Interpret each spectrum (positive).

{"id": "S1", "charge_state": "1+", "prec_mz": 316.2481, "mz": [60.0811, 71.0857, 79.0567, 81.0701, 85.0284, 144.1024, 155.1430, 169.0667, 186.1010, 227.0706, 257.1754, 258.1577, 280.1799, 298.1909, 316.2514], "intensity": [97, 20, 12, 15, 1000, 33, 62, 11, 11, 18, 160, 11, 16, 37, 823], "ann": ["C3H10N+", "C5H11+", "", "C6H9+", "C4H5O2+", "C7H14NO2+", "C10H19O+", "", "", "", "C14H25O4+ (C3H9N lost)", "", "", "", "C17H34NO4+ (precursor)"]}
Interpretation: Lipid CAR 10:0 (C17H33NO4, [M+H]+), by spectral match. Class: acylcarnitine. Elutes at 677 s. Energy setting: 32.

{"id": "S2", "charge_state": "1+", "prec_mz": 419.2403, "mz": [357.2013, 383.2215, 387.1451, 401.2308, 419.2404], "intensity": [12, 10, 7, 133, 1000], "ann": ["", "", "", "C22H34NaO5+ (H2O lost)", "C22H36NaO6+ (precursor)"]}
Interpretation: Ion C22H36NaO6+, likely [M+Na]+ of C22H36O6; structure open. Likely class: Fatty Acyls. Elutes at 642 s. Energy setting: 32.
Candidates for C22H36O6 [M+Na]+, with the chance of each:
CC(O)CCC(C)(C)C(O)C=CC1C(O)CC(=O)C1CC=CCCCC(=O)O (0.05)
CCCCCC1(C=CC2C(O)CC(O)C2CC=CCCCC(=O)O)OCCO1 (0.05)
16,16-dimethyl-6-keto Prostaglandin E1, CCCCC(C)(C)C(O)C=CC1C(O)CC(=O)C1CC(=O)CCCCC(=O)O (0.04)
COCCCCC(C)C(O)C=CC1C(O)CC(=O)C1CC=CCCCC(=O)O (0.03)
other (0.83)

{"id": "S3", "charge_state": "1+", "prec_mz": 114.0551, "mz": [51.9408, 55.0182, 55.0543, 68.0496, 69.0702, 71.0490, 72.0445, 72.0813, 79.0546, 82.0290, 86.0598, 86.0713, 96.0444, 96.0810, 97.0651, 114.0530], "intensity": [53, 112, 62, 323, 277, 66, 102, 73, 325, 1000, 259, 377, 101, 326, 103, 718], "ann": ["", "C3H3O+ (C2H5NO lost)", "C4H7+ (CHNO2 lost)", "C4H6N+ (CH2O2 lost)", "", "C4H7O+ (HNCO lost)", "C3H6NO+ (C2H2O lost)", "", "", "C4H4NO+ (CH4O lost)", "C4H8NO+ (CO lost)", "", "C5H6NO+ (H2O lost)", "", "", ""]}
Interpretation: Ion C5H8NO2+, likely [M+H]+ of C5H7NO2; structure open. Elutes at 675 s. Energy setting: 32.
Candidates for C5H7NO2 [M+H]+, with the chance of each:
N-Methylsuccinimide, CN1C(=O)CCC1=O (0.12)
other (0.88)

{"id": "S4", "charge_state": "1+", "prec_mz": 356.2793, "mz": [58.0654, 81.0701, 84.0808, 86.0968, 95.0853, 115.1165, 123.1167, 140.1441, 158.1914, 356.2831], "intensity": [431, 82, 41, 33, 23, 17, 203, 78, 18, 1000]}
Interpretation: No annotation. Elutes at 653 s. Energy setting: 32.

{"id": "S5", "charge_state": "1+", "prec_mz": 379.2480, "mz": [67.0542, 79.0542, 81.0702, 91.0547, 93.0702, 95.0856, 99.0802, 105.0696, 107.0863, 117.0701, 119.0859, 121.1015, 131.0855, 133.1012, 135.1168, 137.0956, 143.0869, 145.1015, 147.1167, 157.1014, 159.1173, 171.1176, 173.1325, 183.1160, 185.1333, 213.1271, 227.1420, 231.1355, 289.2154, 299.2013, 307.2060, 317.2100, 325.2158, 343.2269, 361.2395, 379.2435], "intensity": [236, 196, 468, 172, 289, 475, 195, 255, 219, 177, 351, 236, 314, 260, 165, 218, 180, 300, 216, 163, 251, 243, 237, 216, 256, 193, 187, 233, 237, 184, 285, 261, 680, 1000, 547, 260], "ann": ["C5H7+", "C6H7+", "C6H9+", "C7H7+", "C7H9+", "C7H11+", "C6H11O+", "C8H9+", "C8H11+", "C9H9+", "C9H11+", "C9H13+", "C10H11+", "C10H13+", "C10H15+", "C9H13O+", "", "C11H13+", "C11H15+", "C12H13+", "C12H15+", "C13H15+", "C13H17+", "C14H15+", "C14H17+", "", "", "", "C19H29O2+ (C3H6O3 lost)", "C20H27O2+ (C2H8O3 lost)", "C22H27O+ (H8O4 lost)", "", "C22H29O2+ (3 H2O lost)", "C22H31O3+ (2 H2O lost)", "", ""]}
Interpretation: Ion formula C22H35O5+; adduct and structure open. Elutes at 656 s. Energy setting: 32.

{"id": "S6", "charge_state": "1+", "prec_mz": 271.1691, "mz": [67.0543, 79.0544, 81.0699, 91.0544, 93.0699, 95.0855, 105.0703, 107.0851, 117.0700, 119.0856, 129.0697, 131.0858, 133.0649, 133.1003, 143.0857, 145.0649, 145.1016, 147.1171, 155.0865, 157.1007, 159.0823, 159.1180, 169.1009, 171.1167, 173.0971, 173.1339, 183.1173, 185.1323, 187.1131, 189.1261, 197.1325, 201.1274, 211.1488, 213.1644, 215.1419, 253.2002], "intensity": [197, 180, 463, 228, 316, 329, 328, 256, 444, 282, 243, 691, 223, 275, 290, 303, 631, 241, 250, 348, 272, 964, 254, 356, 193, 460, 310, 202, 240, 204, 305, 1000, 312, 342, 205, 495], "ann": ["C5H7+", "C6H7+", "C6H9+", "C7H7+", "C7H9+", "C7H11+", "C8H9+", "C8H11+", "C9H9+", "C9H11+", "C10H9+", "C10H11+", "C9H9O+", "C10H13+", "C11H11+", "C10H9O+", "C11H13+", "C11H15+", "C12H11+", "C12H13+", "", "C12H15+", "C13H13+", "C13H15+", "C12H13O+ (C6H10O lost)", "", "C14H15+ (C4H8O2 lost)", "C14H17+ (C4H6O2 lost)", "", "", "C15H17+ (C3H6O2 lost)", "C14H17O+ (C4H6O lost)", "C16H19+ (C2H4O2 lost)", "C16H21+ (C2H2O2 lost)", "", ""]}
Interpretation: Ion formula C18H23O2+; adduct and structure open. Elutes at 647 s. Energy setting: 32.

{"id": "S7", "charge_state": "1+", "prec_mz": 187.1330, "mz": [55.0545, 56.9652, 59.0491, 67.0544, 81.0698, 83.0856, 84.9599, 85.0654, 90.9039, 91.0550, 93.0703, 95.0852, 100.9915, 105.0701, 106.9441, 108.9594, 109.1014, 111.0805, 117.0703, 119.0858, 122.9292, 131.0860, 136.9548, 137.0967, 140.9402, 141.0154, 145.0655, 145.1010, 154.9639, 155.1064, 159.0125, 159.1168, 169.1016, 172.9926, 173.0475, 173.1177], "intensity": [27, 28, 24, 430, 61, 55, 28, 25, 38, 40, 23, 69, 25, 24, 30, 54, 1000, 30, 38, 90, 161, 72, 24, 54, 120, 24, 55, 78, 39, 199, 35, 56, 44, 52, 91, 240], "ann": ["", "", "", "C5H7+", "C6H9+", "C6H11+", "", "", "", "C7H7+ (C3H12O3 lost)", "", "C7H11+ (C3H8O3 lost)", "", "", "", "", "C8H13+ (C2H6O3 lost)", "", "", "C9H11+ (CH8O3 lost)", "", "", "", "C9H13O+ (CH6O2 lost)", "", "", "", "", "", "C9H15O2+ (CH4O lost)", "", "", "", "", "", "C9H17O3+ (CH2 lost)"]}
Interpretation: Ion C10H19O3+, likely [M+H]+ of C10H18O3; structure open. Elutes at 657 s. Energy setting: 32.
Candidates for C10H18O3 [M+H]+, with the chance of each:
Methyl 9-oxononanoate, COC(=O)CCCCCCCC=O (0.17)
other (0.83)

{"id": "S8", "charge_state": "1+", "prec_mz": 381.2634, "mz": [67.0547, 81.0700, 83.0856, 85.0649, 91.0546, 93.0701, 95.0857, 99.0808, 105.0694, 107.0860, 111.0806, 117.0704, 119.0859, 129.0701, 131.0858, 133.1018, 143.0863, 145.1017, 157.1027, 159.1167, 171.1161, 173.1337, 183.1182, 185.1331, 197.1321, 211.1481, 233.1558, 247.1710, 283.2041, 287.2018, 301.2169, 309.2203, 327.2319, 345.2422, 363.2517, 381.2690], "intensity": [136, 650, 147, 133, 131, 162, 311, 936, 210, 135, 214, 151, 148, 200, 441, 171, 172, 306, 208, 182, 290, 177, 132, 325, 132, 136, 213, 155, 266, 140, 175, 320, 786, 1000, 199, 215], "ann": ["C5H7+", "C6H9+", "C6H11+", "C5H9O+", "C7H7+", "C7H9+", "C7H11+", "C6H11O+", "C8H9+", "C8H11+", "C7H11O+", "C9H9+", "C9H11+", "C10H9+", "C10H11+", "C10H13+", "C11H11+", "C11H13+", "", "C12H15+", "C13H15+", "", "", "C14H17+", "C15H17+", "", "", "", "", "C19H27O2+ (C3H10O3 lost)", "C20H29O2+ (C2H8O3 lost)", "", "C22H31O2+ (3 H2O lost)", "C22H33O3+ (2 H2O lost)", "", ""]}
Interpretation: Ion formula C22H37O5+; adduct and structure open. Elutes at 663 s. Energy setting: 32.

{"id": "S9", "charge_state": "1+", "prec_mz": 500.3009, "mz": [71.0854, 99.0808, 105.0699, 106.0651, 107.0491, 119.0495, 121.0654, 123.0445, 125.0639, 136.0756, 145.1012, 147.0434, 159.1166, 165.0551, 169.1015, 187.1123, 205.1217, 222.1509, 234.1492, 236.1658, 294.1699, 318.2372, 319.2253, 334.2367, 336.2534, 340.1916, 386.2010, 400.2131, 436.2870, 454.2949, 482.2917, 500.3004], "intensity": [14, 13, 6, 6, 15, 15, 21, 24, 9, 21, 9, 12, 14, 8, 5, 7, 11, 13, 6, 16, 12, 9, 6, 5, 42, 22, 5, 6, 14, 141, 23, 1000], "ann": ["C5H11+", "C6H11O+", "C8H9+", "C7H8N+", "C7H7O+", "C8H7O+", "C8H9O+", "C7H7O2+", "", "C8H10NO+", "C11H13+", "C9H7O2+", "C12H15+", "C9H9O3+", "", "C13H15O+", "C13H17O2+", "", "C14H20NO2+", "", "C16H24NO4+", "", "", "", "C20H34NO3+", "C21H26NO3+", "", "C23H30NO5+", "", "C28H40NO4+ (CH2O2 lost)", "C29H40NO5+ (H2O lost)", "C29H42NO6+ (precursor)"]}
Interpretation: Ion C29H42NO6+, likely [M+H]+ of C29H41NO6; structure open. Likely class: Carboxylic acids and derivatives. Elutes at 640 s. Energy setting: 32.

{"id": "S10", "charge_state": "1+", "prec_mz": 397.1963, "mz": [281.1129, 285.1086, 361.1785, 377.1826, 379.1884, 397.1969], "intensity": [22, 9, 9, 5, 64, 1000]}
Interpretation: Unknown. Elutes at 638 s. Energy setting: 32.

{"id": "S11", "charge_state": "1+", "prec_mz": 448.3059, "mz": [86.0964, 93.0706, 108.9230, 112.0674, 112.0838, 131.0870, 143.0856, 171.1189, 200.1431, 218.1546, 248.1660, 333.2291, 402.3010, 411.8555, 430.3002, 448.3060], "intensity": [13, 9, 9, 17, 12, 11, 10, 10, 9, 38, 22, 17, 100, 10, 13, 1000], "ann": ["C5H12N+", "C7H9+", "", "", "", "", "C11H11+", "", "C14H18N+", "C14H20NO+", "", "C20H31NO3+•", "C25H40NO3+ (CH2O2 lost)", "", "", "C26H42NO5+ (precursor)"]}
Interpretation: Ion formula C26H42NO5+; adduct and structure open. Elutes at 667 s. Energy setting: 32.

{"id": "S12", "charge_state": "1+", "prec_mz": 498.2853, "mz": [71.0859, 94.0652, 99.0806, 106.0651, 107.0493, 108.0809, 119.0490, 121.0645, 123.0446, 132.0809, 136.0767, 143.0856, 147.0441, 165.0553, 185.0966, 208.1699, 212.1075, 218.1546, 220.1323, 226.1223, 232.1329, 234.1500, 252.1382, 258.1113, 264.1580, 272.1281, 316.2273, 328.2278, 334.2361, 338.1812, 346.2392, 398.1975, 434.2690, 452.2791, 480.2731, 498.2853], "intensity": [10, 6, 11, 5, 29, 16, 15, 15, 24, 9, 8, 6, 12, 9, 6, 19, 12, 10, 9, 24, 9, 13, 9, 21, 7, 82, 7, 6, 32, 7, 22, 11, 5, 60, 29, 1000], "ann": ["C5H11+", "C6H8N+", "C6H11O+", "C7H8N+", "C7H7O+", "C7H10N+", "C8H7O+", "C8H9O+", "C7H7O2+", "C9H10N+", "C8H10NO+", "C11H11+", "C9H7O2+", "C9H9O3+", "C13H13O+", "C13H22NO+", "C14H14NO+", "C14H20NO+", "", "C15H16NO+", "C14H18NO2+", "C14H20NO2+", "C17H18NO+", "", "", "C16H18NO3+", "C20H30NO2+", "C21H30NO2+", "", "", "C21H32NO3+", "C23H28NO5+", "C28H36NO3+ (CH2O2 + H2O lost)", "C28H38NO4+ (CH2O2 lost)", "C29H38NO5+ (H2O lost)", "C29H40NO6+ (precursor)"]}
Interpretation: Ion formula C29H40NO6+; adduct and structure open. Elutes at 641 s. Energy setting: 32.

{"id": "S13", "charge_state": "1+", "prec_mz": 331.2265, "mz": [67.0544, 79.0541, 81.0698, 91.0543, 93.0699, 95.0857, 105.0698, 107.0855, 117.0701, 119.0856, 129.0700, 131.0854, 133.0650, 133.1016, 143.0853, 145.0647, 145.1019, 147.1165, 155.0856, 157.1015, 159.0810, 159.1173, 169.1009, 171.1170, 173.0965, 183.1169, 185.1330, 187.1120, 197.1335, 199.1110, 201.1277, 271.2074, 281.1900, 295.1700, 299.2003, 313.1788], "intensity": [49, 75, 122, 70, 89, 75, 92, 97, 71, 51, 93, 101, 49, 52, 113, 62, 105, 52, 57, 106, 64, 102, 58, 119, 45, 90, 60, 80, 60, 47, 170, 114, 180, 43, 1000, 106], "ann": ["C5H7+", "C6H7+", "C6H9+", "C7H7+", "C7H9+", "C7H11+", "C8H9+", "C8H11+", "C9H9+", "C9H11+", "C10H9+", "C10H11+", "C9H9O+", "C10H13+", "C11H11+", "C10H9O+", "C11H13+", "", "C12H11+", "C12H13+", "C11H11O+", "C12H15+", "C13H13+", "C13H15+", "C12H13O+", "C14H15+", "C14H17+", "C13H15O+", "C15H17+", "C14H15O+", "C14H17O+", "", "C20H25O+ (CH6O2 lost)", "", "C20H27O2+ (CH4O lost)", ""]}
Interpretation: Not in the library, but it fragments like a known compound (CCCCC=CC=CC1=C(C=CCCCCC(=O)O)CCC1=O) offset by +14.0157 = +CH2. Likely C21H30O3, observed as [M+H]+. The formula is firmer than the structure. Elutes at 649 s. Energy setting: 32.

{"id": "S14", "charge_state": "1+", "prec_mz": 343.2267, "mz": [81.0702, 91.0544, 93.0697, 95.0855, 105.0700, 107.0855, 117.0706, 119.0856, 129.0702, 131.0857, 133.0652, 133.1015, 135.0802, 137.0957, 143.0858, 145.0645, 145.1013, 155.0859, 157.1017, 159.0812, 159.1171, 169.1012, 171.1171, 173.0966, 183.1182, 185.1328, 187.1115, 195.1168, 201.1281, 213.1269, 227.1432, 231.1371, 245.1543, 307.2056, 325.2161, 343.2269], "intensity": [94, 58, 65, 94, 95, 66, 56, 93, 65, 96, 60, 73, 61, 106, 94, 55, 120, 70, 60, 55, 75, 73, 89, 81, 61, 70, 55, 56, 84, 169, 65, 131, 61, 164, 525, 1000], "ann": ["C6H9+", "C7H7+", "C7H9+", "C7H11+", "C8H9+", "C8H11+", "C9H9+", "C9H11+", "C10H9+", "C10H11+", "C9H9O+", "C10H13+", "C9H11O+", "C9H13O+", "C11H11+", "C10H9O+", "C11H13+", "C12H11+", "C12H13+", "C11H11O+", "C12H15+", "C13H13+", "C13H15+", "C12H13O+", "", "C14H17+", "C13H15O+", "C15H15+", "C14H17O+", "C15H17O+", "C16H19O+", "", "C16H21O2+ (C6H10O lost)", "C22H27O+ (2 H2O lost)", "C22H29O2+ (H2O lost)", "C22H31O3+ (precursor)"]}
Interpretation: Ion formula C22H31O3+; adduct and structure open. Elutes at 658 s. Energy setting: 32.

{"id": "S15", "charge_state": "1+", "prec_mz": 367.2479, "mz": [67.0543, 81.0699, 85.0287, 85.0648, 91.0541, 93.0699, 95.0855, 105.0703, 107.0855, 117.0697, 119.0857, 121.1012, 131.0859, 133.1012, 143.0855, 145.1015, 147.1173, 157.1013, 159.1172, 163.1117, 171.1181, 175.1122, 183.1167, 185.1324, 191.1057, 201.1272, 219.1382, 259.1693, 263.2015, 271.2095, 281.1905, 289.2177, 299.2008, 317.2112, 331.2287, 349.2415], "intensity": [78, 125, 94, 172, 75, 149, 135, 130, 135, 75, 109, 78, 164, 108, 124, 188, 108, 104, 146, 74, 143, 102, 103, 79, 75, 186, 89, 236, 119, 113, 184, 136, 1000, 689, 120, 142], "ann": ["C5H7+", "C6H9+", "C4H5O2+", "C5H9O+", "C7H7+", "C7H9+", "C7H11+", "C8H9+", "C8H11+", "C9H9+", "C9H11+", "C9H13+", "C10H11+", "C10H13+", "C11H11+", "C11H13+", "C11H15+", "C12H13+", "C12H15+", "C11H15O+", "", "C12H15O+", "C14H15+", "C14H17+", "", "C14H17O+", "C14H19O2+", "", "C17H27O2+", "", "C20H25O+ (CH10O4 lost)", "", "C20H27O2+ (CH8O3 lost)", "C20H29O3+ (CH6O2 lost)", "", ""]}
Interpretation: Ion formula C21H35O5+; adduct and structure open. Elutes at 645 s. Energy setting: 32.

{"id": "S16", "charge_state": "1+", "prec_mz": 446.2902, "mz": [81.0703, 107.0732, 120.0812, 134.0972, 146.0970, 147.1047, 162.1277, 174.1275, 186.1283, 188.1437, 194.1187, 195.1257, 200.1433, 204.1391, 205.1466, 208.1332, 214.1611, 217.1460, 221.1415, 232.1315, 233.1413, 234.1487, 246.1484, 247.1571, 248.1648, 260.1631, 261.1714, 263.1516, 274.2186, 276.1946, 319.2153, 320.2209, 331.2159, 400.2854, 428.2797, 446.2904], "intensity": [6, 8, 30, 6, 7, 11, 9, 6, 7, 13, 7, 6, 11, 28, 9, 7, 6, 59, 21, 15, 8, 70, 28, 16, 8, 18, 10, 29, 52, 8, 41, 20, 7, 39, 9, 1000], "ann": ["C6H9+", "C7H9N+•", "C8H10N+", "C9H12N+", "C10H12N+", "C10H13N+•", "C11H16N+", "C12H16N+", "C13H16N+", "C13H18N+", "C11H16NO2+", "", "C14H18N+", "C13H18NO+", "C13H19NO+•", "C12H18NO2+", "", "C14H19NO+•", "C13H19NO2+•", "", "C14H19NO2+•", "C14H20NO2+", "C15H20NO2+", "C15H21NO2+•", "C15H22NO2+", "", "", "C15H21NO3+•", "", "", "C19H29NO3+•", "", "", "C25H38NO3+ (CH2O2 lost)", "C26H38NO4+ (H2O lost)", "C26H40NO5+ (precursor)"]}
Interpretation: Ion formula C26H40NO5+; adduct and structure open. Elutes at 652 s. Energy setting: 32.

{"id": "S17", "charge_state": "1+", "prec_mz": 262.2376, "mz": [56.0498, 57.0700, 58.0653, 74.0601, 84.9596, 85.1011, 86.0606, 88.0755, 104.0715, 118.0864, 122.0813, 174.8994, 190.8742, 192.9097, 208.8840, 214.1802, 214.2164, 244.2260, 248.9004, 248.9665, 262.2376], "intensity": [22, 13, 23, 37, 18, 9, 7, 42, 5, 24, 55, 19, 5, 10, 10, 7, 323, 14, 20, 6, 1000], "ann": ["C3H6N+", "", "C3H8N+", "C3H8NO+", "", "", "", "C4H10NO+", "", "C5H12NO2+", "C4H12NO3+", "", "", "", "", "", "C13H28NO+ (CH4O2 lost)", "", "", "", "C14H32NO3+ (precursor)"]}
Interpretation: Ion formula C14H32NO3+; adduct and structure open. Elutes at 654 s. Energy setting: 32.

{"id": "S18", "charge_state": "1+", "prec_mz": 466.3168, "mz": [55.0546, 69.0703, 81.0699, 83.0854, 86.0958, 93.0702, 109.0898, 111.0810, 225.2238, 290.2126, 292.2271, 338.2319, 402.3005, 420.3080, 434.2856, 448.3063, 466.3168], "intensity": [8, 13, 14, 22, 11, 36, 9, 17, 7, 15, 24, 30, 21, 34, 17, 48, 1000], "ann": ["C4H7+", "C5H9+", "C6H9+", "C6H11+", "C5H12N+", "C7H9+", "", "C7H11O+", "", "C18H28NO2+", "C18H30NO2+", "C19H32NO4+", "C25H40NO3+ (CH2O2 + H2O lost)", "", "", "C26H42NO5+ (H2O lost)", "C26H44NO6+ (precursor)"]}
Interpretation: Ion formula C26H44NO6+; adduct and structure open. Elutes at 656 s. Energy setting: 32.

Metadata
Organism or sample type: Homo sapiens
MS platform: Thermo Q Exactive HF-X Orbitrap
Material: seminal plasma
Birth outcome: Not-live birth
Clinical group: normal semen quality
Sample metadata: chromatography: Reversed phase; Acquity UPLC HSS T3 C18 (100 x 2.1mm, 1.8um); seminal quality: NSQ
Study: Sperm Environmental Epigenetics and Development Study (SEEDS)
